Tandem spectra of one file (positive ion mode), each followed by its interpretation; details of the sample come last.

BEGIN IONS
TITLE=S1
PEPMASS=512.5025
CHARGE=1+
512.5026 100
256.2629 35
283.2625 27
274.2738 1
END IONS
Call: Ion formula C32H66NO3+; adduct and structure open. Class: Fatty Acyls. RT 486 s. Energy setting: 25.
Annotated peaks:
  256.2629 C16H34NO+
  283.2625 C18H35O2+
  512.5026 C32H66NO3+ precursor
Candidates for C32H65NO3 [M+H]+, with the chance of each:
  2-[dodecyl(2-hydroxyethyl)amino]ethyl hexadecanoate, CCCCCCCCCCCCCCCC(=O)OCCN(CCO)CCCCCCCCCCCC, p=11%
  not listed, p=89%

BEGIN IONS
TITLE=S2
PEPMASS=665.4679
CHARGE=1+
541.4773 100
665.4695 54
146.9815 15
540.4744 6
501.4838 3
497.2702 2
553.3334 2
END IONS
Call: Unassigned. RT 486 s. Energy setting: 25.

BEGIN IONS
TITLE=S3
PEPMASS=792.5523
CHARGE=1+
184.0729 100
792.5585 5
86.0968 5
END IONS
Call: Ion formula C45H79NO8P+; adduct and structure open. Class: Glycerophospholipids. RT 486 s. Energy setting: 25.
Annotated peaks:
  86.0968 C5H12N+
  184.0729 C5H15NO4P+
  792.5585 C45H79NO8P+ precursor

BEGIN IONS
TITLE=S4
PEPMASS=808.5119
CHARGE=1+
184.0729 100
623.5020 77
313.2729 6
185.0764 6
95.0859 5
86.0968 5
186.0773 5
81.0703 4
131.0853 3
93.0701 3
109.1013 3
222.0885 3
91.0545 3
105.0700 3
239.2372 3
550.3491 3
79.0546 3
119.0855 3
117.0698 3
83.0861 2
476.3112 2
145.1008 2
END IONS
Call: Lipid: PS 38:6 (C44H74NO10P, [M+H]+). Sum composition; the individual chains are not resolved. RT 487 s. Energy setting: 25.
Annotated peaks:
  81.0703 C6H9+
  95.0859 C7H11+

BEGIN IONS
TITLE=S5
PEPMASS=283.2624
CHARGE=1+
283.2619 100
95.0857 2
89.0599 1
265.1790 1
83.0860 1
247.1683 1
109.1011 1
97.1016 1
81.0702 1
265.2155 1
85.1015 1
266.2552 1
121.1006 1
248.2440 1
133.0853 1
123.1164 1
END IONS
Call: Ion formula C18H35O2+; adduct and structure open. RT 488 s. Energy setting: 25.
Annotated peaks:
  81.0702 C6H9+
  83.0860 C6H11+
  85.1015 C6H13+ (loss of C12H22O2)
  95.0857 C7H11+ (loss of C11H24O2)
  97.1016 C7H13+ (loss of C11H22O2)
  109.1011 C8H13+ (loss of C10H22O2)
  121.1006 C9H13+ (loss of C9H22O2)
  123.1164 C9H15+ (loss of C9H20O2)
  283.2619 C18H35O2+ precursor

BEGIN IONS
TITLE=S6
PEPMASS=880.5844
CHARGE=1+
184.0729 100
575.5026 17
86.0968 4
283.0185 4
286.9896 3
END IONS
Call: Lipid: PC 44:11 (C52H82NO8P, [M+H]+). Sum composition; the individual chains are not resolved. RT 489 s. Energy setting: 25.
Annotated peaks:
  86.0968 C5H12N+
  184.0729 C5H15NO4P+
  575.5026 C37H67O4+

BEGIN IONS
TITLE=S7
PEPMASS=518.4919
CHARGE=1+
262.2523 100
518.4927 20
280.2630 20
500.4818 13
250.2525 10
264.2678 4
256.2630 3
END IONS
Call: Ion formula C34H64NO2+; adduct and structure open. RT 490 s. Energy setting: 25.
Annotated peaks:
  250.2525 C17H32N+
  262.2523 C18H32N+
  280.2630 C18H34NO+
  500.4818 C34H62NO+ (loss of H2O)
  518.4927 C34H64NO2+ precursor

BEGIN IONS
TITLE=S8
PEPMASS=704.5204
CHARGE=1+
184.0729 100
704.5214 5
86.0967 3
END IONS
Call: [M+H]+ of PC 30:1, C38H74NO8P. RT 490 s. Energy setting: 25.
Annotated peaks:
  184.0729 C5H15NO4P+
  704.5214 C38H75NO8P+ precursor

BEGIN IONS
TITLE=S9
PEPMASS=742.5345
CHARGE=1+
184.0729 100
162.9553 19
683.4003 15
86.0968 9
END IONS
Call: Ion formula C41H77NO8P+; adduct and structure open. Class: Glycerophospholipids. RT 490 s. Energy setting: 25.
Annotated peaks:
  86.0968 C5H12N+
  184.0729 C5H15NO4P+

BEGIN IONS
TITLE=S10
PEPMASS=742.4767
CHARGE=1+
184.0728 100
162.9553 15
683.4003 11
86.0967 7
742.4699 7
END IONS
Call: [M+K]+ of PC 30:1, C38H74NO8P. Another ion of the same compound would help confirm this. RT 491 s. Energy setting: 25.
Annotated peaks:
  86.0967 C5H12N+
  162.9553 C2H5KO4P+

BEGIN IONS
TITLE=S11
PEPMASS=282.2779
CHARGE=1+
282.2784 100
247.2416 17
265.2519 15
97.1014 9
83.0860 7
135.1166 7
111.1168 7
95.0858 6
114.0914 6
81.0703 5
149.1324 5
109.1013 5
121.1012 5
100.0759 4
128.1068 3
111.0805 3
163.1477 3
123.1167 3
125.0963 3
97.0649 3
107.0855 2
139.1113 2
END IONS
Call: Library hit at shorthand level: FA 18:1 amide | C18H35NO | [M+H]+. Double-bond position and branching are not determined. Compound class: fatty acid amide. RT 492 s. Energy setting: 25.
Annotated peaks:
  81.0703 C6H9+
  83.0860 C6H11+ (loss of C12H25NO)
  95.0858 C7H11+ (loss of C11H25NO)
  97.0649 C6H9O+ (loss of C12H27N)
  97.1014 C7H13+ (loss of C11H23NO)
  100.0759 C5H10NO+ (loss of C13H26)
  107.0855 C8H11+ (loss of C10H25NO)
  109.1013 C8H13+ (loss of C10H23NO)
  111.0805 C7H11O+ (loss of C11H25N)
  111.1168 C8H15+ (loss of C10H21NO)
  114.0914 C6H12NO+ (loss of C12H24)
  121.1012 C9H13+ (loss of C9H23NO)
  123.1167 C9H15+ (loss of C9H21NO)
  125.0963 C8H13O+ (loss of C10H23N)
  128.1068 C7H14NO+ (loss of C11H22)
  135.1166 C10H15+ (loss of C8H21NO)
  139.1113 C9H15O+ (loss of C9H21N)
  149.1324 C11H17+ (loss of C7H19NO)
  247.2416 C18H31+ (loss of H2O + NH3)
  265.2519 C18H33O+ (loss of NH3)
  282.2784 C18H36NO+ precursor

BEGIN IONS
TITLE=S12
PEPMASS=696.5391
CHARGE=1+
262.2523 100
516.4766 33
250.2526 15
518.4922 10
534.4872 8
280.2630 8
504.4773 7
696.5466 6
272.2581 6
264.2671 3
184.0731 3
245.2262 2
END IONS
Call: C40H74NO8+; most likely C40H73NO8 as [M+H]+. No structure assigned. Class: Sphingolipids. RT 493 s. Energy setting: 25.
Annotated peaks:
  250.2526 C17H32N+
  262.2523 C18H32N+
  272.2581 C16H34NO2+
  280.2630 C18H34NO+
  504.4773 C33H62NO2+ (loss of C7H12O6)
  516.4766 C34H62NO2+ (loss of C6H12O6)
  518.4922 C34H64NO2+ (loss of C6H10O6)
  534.4872 C34H64NO3+ (loss of C6H10O5)
  696.5466 C40H74NO8+ precursor

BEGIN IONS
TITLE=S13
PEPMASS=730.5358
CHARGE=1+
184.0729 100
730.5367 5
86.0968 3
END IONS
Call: Ion formula C40H77NO8P+; adduct and structure open. Class: Glycerophospholipids. RT 496 s. Energy setting: 25.
Annotated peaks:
  184.0729 C5H15NO4P+
  730.5367 C40H77NO8P+ precursor

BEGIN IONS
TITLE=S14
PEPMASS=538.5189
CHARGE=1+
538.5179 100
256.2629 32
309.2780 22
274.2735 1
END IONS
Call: Ion formula C34H68NO3+; adduct and structure open. RT 496 s. Energy setting: 25.
Annotated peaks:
  256.2629 C16H34NO+
  274.2735 C16H36NO2+
  538.5179 C34H68NO3+ precursor
Candidates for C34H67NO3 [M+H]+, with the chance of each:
  CCCCCCCCC=CCCCCCCCC(=O)OCCN(CCO)CCCCCCCCCCCC (in silico), p=13%
  not listed, p=87%

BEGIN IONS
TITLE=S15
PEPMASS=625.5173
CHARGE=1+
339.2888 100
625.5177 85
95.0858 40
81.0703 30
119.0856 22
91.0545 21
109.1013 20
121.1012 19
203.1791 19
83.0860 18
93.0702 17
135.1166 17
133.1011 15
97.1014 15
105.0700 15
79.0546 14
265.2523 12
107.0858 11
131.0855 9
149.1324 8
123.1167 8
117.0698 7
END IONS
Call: Ion formula C41H69O4+; adduct and structure open. Class: Glycerolipids. RT 497 s. Energy setting: 25.
Annotated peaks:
  79.0546 C6H7+
  81.0703 C6H9+
  83.0860 C6H11+
  91.0545 C7H7+
  93.0702 C7H9+
  95.0858 C7H11+
  97.1014 C7H13+
  105.0700 C8H9+
  107.0858 C8H11+
  109.1013 C8H13+
  117.0698 C9H9+
  119.0856 C9H11+
  121.1012 C9H13+
  123.1167 C9H15+
  131.0855 C10H11+
  133.1011 C10H13+
  135.1166 C10H15+
  149.1324 C11H17+
  203.1791 C15H23+
  265.2523 C18H33O+
  339.2888 C21H39O3+
  625.5177 C41H69O4+ precursor

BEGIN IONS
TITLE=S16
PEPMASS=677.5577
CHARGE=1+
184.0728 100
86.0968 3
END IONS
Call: C37H78N2O6P+; most likely C37H77N2O6P as [M+H]+. No structure assigned. Class: Sphingolipids. RT 497 s. Energy setting: 25.
Annotated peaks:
  184.0728 C5H15NO4P+

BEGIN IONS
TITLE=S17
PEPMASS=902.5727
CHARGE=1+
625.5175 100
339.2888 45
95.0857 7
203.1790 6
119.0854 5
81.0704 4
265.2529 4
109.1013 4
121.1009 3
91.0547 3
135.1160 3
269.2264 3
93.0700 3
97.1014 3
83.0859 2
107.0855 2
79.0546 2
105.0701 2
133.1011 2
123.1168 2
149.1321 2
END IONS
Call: phosphatidylinositol; PI 38:5; C47H81O13P; [M+NH4]+. RT 500 s. Energy setting: 25.
Annotated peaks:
  81.0704 C6H9+
  95.0857 C7H11+
  119.0854 C9H11+
  203.1790 C15H23+
  339.2888 C21H39O3+

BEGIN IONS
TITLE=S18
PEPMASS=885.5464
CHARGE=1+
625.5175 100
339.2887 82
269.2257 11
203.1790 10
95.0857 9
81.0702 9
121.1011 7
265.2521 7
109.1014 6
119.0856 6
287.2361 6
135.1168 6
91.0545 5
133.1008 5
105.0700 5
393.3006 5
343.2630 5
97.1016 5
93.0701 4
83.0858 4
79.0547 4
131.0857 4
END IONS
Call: C47H82O13P+; most likely C47H81O13P as [M+H]+. No structure assigned. Class: Glycerophospholipids. RT 500 s. Energy setting: 25.
Annotated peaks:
  81.0702 C6H9+
  83.0858 C6H11+
  91.0545 C7H7+
  93.0701 C7H9+
  95.0857 C7H11+
  97.1016 C7H13+
  105.0700 C8H9+
  109.1014 C8H13+
  119.0856 C9H11+
  121.1011 C9H13+
  133.1008 C10H13+
  135.1168 C10H15+
  203.1790 C15H23+
  265.2521 C18H33O+
  269.2257 C20H29+
  339.2887 C21H39O3+
  343.2630 C23H35O2+
  393.3006 C24H41O4+
  625.5175 C34H74O7P+

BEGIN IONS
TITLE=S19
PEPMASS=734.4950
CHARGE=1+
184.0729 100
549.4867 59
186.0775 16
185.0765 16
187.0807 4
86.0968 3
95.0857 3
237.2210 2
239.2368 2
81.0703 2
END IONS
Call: [M+H]+ of PS 32:1, C38H72NO10P (rule-based lipid annotation). RT 501 s. Energy setting: 25.
Annotated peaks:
  549.4867 C35H65O4+ (loss of C3H8NO6P)

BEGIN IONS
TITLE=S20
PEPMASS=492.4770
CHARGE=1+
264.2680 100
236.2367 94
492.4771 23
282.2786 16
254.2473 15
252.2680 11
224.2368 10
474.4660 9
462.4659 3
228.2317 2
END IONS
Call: Ion formula C32H62NO2+; adduct and structure open. Class: Sphingolipids. RT 501 s. Energy setting: 25.
Annotated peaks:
  224.2368 C15H30N+
  236.2367 C16H30N+
  252.2680 C17H34N+
  254.2473 C16H32NO+
  264.2680 C18H34N+
  282.2786 C18H36NO+
  474.4660 C32H60NO+ (loss of H2O)
  492.4771 C32H62NO2+ precursor

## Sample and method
Organism: Homo sapiens
Acquired on: ABI Sciex 6600 TripleTOF
Study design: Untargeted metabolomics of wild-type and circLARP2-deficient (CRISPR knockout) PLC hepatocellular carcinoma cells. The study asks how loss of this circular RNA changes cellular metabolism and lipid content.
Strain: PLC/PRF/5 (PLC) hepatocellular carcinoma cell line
Material: Cultured cells
Genotype: wild type
Sample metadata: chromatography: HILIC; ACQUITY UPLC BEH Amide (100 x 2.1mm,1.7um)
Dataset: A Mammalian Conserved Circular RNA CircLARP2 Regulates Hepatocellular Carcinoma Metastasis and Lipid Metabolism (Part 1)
